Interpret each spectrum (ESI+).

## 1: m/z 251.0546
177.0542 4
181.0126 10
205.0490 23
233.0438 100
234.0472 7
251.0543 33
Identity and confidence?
Ion formula C12H11O6+; adduct and structure open. Estimated probability 0.95. RT = 173 s.
Annotated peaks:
251.0543 C12H11O6+ precursor
233.0438 C12H9O5+ loss of H2O
205.0490 C11H9O4+ loss of CH2O2
181.0126 C8H5O5+ loss of C4H6O

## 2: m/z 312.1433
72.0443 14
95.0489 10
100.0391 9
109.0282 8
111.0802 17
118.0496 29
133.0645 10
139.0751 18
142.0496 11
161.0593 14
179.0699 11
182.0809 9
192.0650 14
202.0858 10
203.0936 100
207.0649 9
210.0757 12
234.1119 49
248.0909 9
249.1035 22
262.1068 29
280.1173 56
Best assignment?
Likely formula C15H21NO6 ([M+H]+, ion C15H22NO6+). Estimated probability 0.95. RT = 174 s.
Annotated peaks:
280.1173 C14H18NO5+ loss of CH4O
262.1068 C14H16NO4+ loss of CH6O2
248.0909 C13H14NO4+ loss of C2H8O2
234.1119 C13H16NO3+ loss of C2H6O3
210.0757 C10H12NO4+
207.0649 C11H11O4+
203.0936 C12H13NO2+•
202.0858 C12H12NO2+
192.0650 C10H10NO3+
182.0809 C9H12NO3+
179.0699 C10H11O3+
161.0593 C10H9O2+
142.0496 C6H8NO3+
139.0751 C8H11O2+
133.0645 C9H9O+
118.0496 C4H8NO3+
111.0802 C7H11O+
109.0282 C6H5O2+
100.0391 C4H6NO2+
95.0489 C6H7O+
72.0443 C3H6NO+

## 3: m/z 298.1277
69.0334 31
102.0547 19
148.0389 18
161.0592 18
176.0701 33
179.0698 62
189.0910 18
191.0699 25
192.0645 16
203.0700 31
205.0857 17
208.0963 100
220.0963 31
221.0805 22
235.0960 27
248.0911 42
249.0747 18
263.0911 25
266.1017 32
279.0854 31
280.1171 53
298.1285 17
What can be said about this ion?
Ion formula C14H20NO6+; adduct and structure open. Estimated probability 1.00. RT = 179 s.
Annotated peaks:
298.1285 C14H20NO6+ precursor
280.1171 C14H18NO5+ loss of H2O
266.1017 C13H16NO5+ loss of CH4O
263.0911 C14H15O5+ loss of H2O + NH3
249.0747 C13H13O5+ loss of CH7NO
248.0911 C13H14NO4+ loss of CH6O2
235.0960 C13H15O4+ loss of CH5NO2
221.0805 C12H13O4+ loss of C2H7NO2
220.0963 C12H14NO3+ loss of C2H6O3
208.0963 C11H14NO3+ loss of C3H6O3
205.0857 C12H13O3+ loss of C2H7NO3
203.0700 C12H11O3+ loss of C2H9NO3
192.0645 C10H10NO3+
191.0699 C11H11O3+
189.0910 C12H13O2+
179.0698 C10H11O3+
176.0701 C10H10NO2+
161.0592 C10H9O2+
148.0389 C8H6NO2+
102.0547 C4H8NO2+
69.0334 C4H5O+

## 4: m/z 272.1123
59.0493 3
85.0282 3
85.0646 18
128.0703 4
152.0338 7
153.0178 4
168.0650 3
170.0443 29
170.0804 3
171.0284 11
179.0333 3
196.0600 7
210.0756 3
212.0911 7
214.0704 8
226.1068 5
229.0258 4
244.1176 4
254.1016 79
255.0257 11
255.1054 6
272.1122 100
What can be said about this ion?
Ion formula C12H18NO6+; adduct and structure open. Estimated probability 1.00. RT = 175 s.
Annotated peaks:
272.1122 C12H18NO6+ precursor
254.1016 C12H16NO5+ loss of H2O
244.1176 C11H18NO5+ loss of CO
226.1068 C11H16NO4+ loss of CH2O2
214.0704 C9H12NO5+ loss of C3H6O
212.0911 C10H14NO4+ loss of C2H4O2
196.0600 C9H10NO4+ loss of C3H8O2
171.0284 C7H7O5+
170.0443 C7H8NO4+
168.0650 C8H10NO3+
153.0178 C7H5O4+
152.0338 C7H6NO3+
128.0703 C6H10NO2+
85.0646 C5H9O+

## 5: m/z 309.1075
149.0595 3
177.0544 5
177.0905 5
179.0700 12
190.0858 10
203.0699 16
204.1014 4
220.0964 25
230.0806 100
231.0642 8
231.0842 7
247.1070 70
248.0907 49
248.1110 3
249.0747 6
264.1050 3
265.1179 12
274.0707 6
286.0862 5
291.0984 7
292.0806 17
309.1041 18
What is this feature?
Ion formula C14H17N2O6+; adduct and structure open. Estimated probability 1.00. RT = 180 s.
Annotated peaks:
309.1041 C14H17N2O6+ precursor
292.0806 C14H14NO6+ loss of NH3
274.0707 C14H12NO5+ loss of H2O + NH3
265.1179 C13H17N2O4+ loss of CO2
249.0747 C13H13O5+ loss of CH4N2O
248.0907 C13H14NO4+ loss of CH3NO2
247.1070 C13H15N2O3+ loss of CH2O3
231.0642 C13H11O4+ loss of CH6N2O2
230.0806 C13H12NO3+ loss of CH5NO3
220.0964 C12H14NO3+ loss of C2H3NO3
203.0699 C12H11O3+
190.0858 C11H12NO2+
179.0700 C10H11O3+
177.0905 C11H13O2+
177.0544 C10H9O3+

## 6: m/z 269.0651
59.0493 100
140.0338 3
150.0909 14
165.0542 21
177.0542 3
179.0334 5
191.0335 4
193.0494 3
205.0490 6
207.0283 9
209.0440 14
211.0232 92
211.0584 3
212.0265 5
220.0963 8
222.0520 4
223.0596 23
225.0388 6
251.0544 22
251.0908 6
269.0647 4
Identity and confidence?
Best ion formula, uncertain: C12H13O7+. Estimated probability 0.84. RT = 175 s.
Annotated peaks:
269.0647 C12H13O7+ precursor
251.0544 C12H11O6+ loss of H2O
225.0388 C10H9O6+ loss of C2H4O
223.0596 C11H11O5+ loss of CH2O2
211.0232 C9H7O6+ loss of C3H6O
209.0440 C10H9O5+ loss of C2H4O2
207.0283 C10H7O5+ loss of C2H6O2
205.0490 C11H9O4+ loss of CH2O2 + H2O
191.0335 C10H7O4+ loss of C2H6O3
179.0334 C9H7O4+ loss of C3H6O3
165.0542 C9H9O3+
59.0493 C3H7O+

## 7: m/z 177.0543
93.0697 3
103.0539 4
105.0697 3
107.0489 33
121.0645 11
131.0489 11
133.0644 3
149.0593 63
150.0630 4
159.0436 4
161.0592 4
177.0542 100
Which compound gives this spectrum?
Ion formula C10H9O3+; adduct and structure open. Estimated probability 1.00. RT = 173 s.
Annotated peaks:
177.0542 C10H9O3+ precursor
159.0436 C10H7O2+ loss of H2O
149.0593 C9H9O2+ loss of CO
133.0644 C9H9O+ loss of CO2
131.0489 C9H7O+ loss of CH2O2
121.0645 C8H9O+ loss of C2O2
107.0489 C7H7O+ loss of C3H2O2
105.0697 C8H9+ loss of C2O3
103.0539 C8H7+ loss of C2H2O3

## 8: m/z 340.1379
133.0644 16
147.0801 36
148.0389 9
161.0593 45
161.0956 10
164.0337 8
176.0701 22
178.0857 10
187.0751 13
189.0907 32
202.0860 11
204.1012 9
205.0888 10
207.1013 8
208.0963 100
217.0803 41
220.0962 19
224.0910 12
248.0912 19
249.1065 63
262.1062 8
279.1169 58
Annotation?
Likely formula C16H21NO7 ([M+H]+, ion C16H22NO7+). Estimated probability 0.95. RT = 174 s.
Annotated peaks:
262.1062 C14H16NO4+ loss of C2H6O3
248.0912 C13H14NO4+ loss of C3H8O3
224.0910 C11H14NO4+
220.0962 C12H14NO3+
208.0963 C11H14NO3+
207.1013 C12H15O3+
205.0888 C15H11N+•
204.1012 C12H14NO2+
202.0860 C12H12NO2+
189.0907 C12H13O2+
187.0751 C12H11O2+
178.0857 C10H12NO2+
176.0701 C10H10NO2+
164.0337 C8H6NO3+
161.0956 C11H13O+
161.0593 C10H9O2+
148.0389 C8H6NO2+
147.0801 C10H11O+
133.0644 C9H9O+

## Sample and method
Organism: Alternaria
MS platform: Q Exactive
Study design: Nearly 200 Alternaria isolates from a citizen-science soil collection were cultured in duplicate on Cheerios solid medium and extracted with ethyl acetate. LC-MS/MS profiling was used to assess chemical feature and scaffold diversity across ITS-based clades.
Material: fungal culture extract
Method: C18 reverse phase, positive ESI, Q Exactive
Extract: ethyl acetate
Time: 3 weeks
Data set: Chemical and Genetic Fungal Diversity
MassIVE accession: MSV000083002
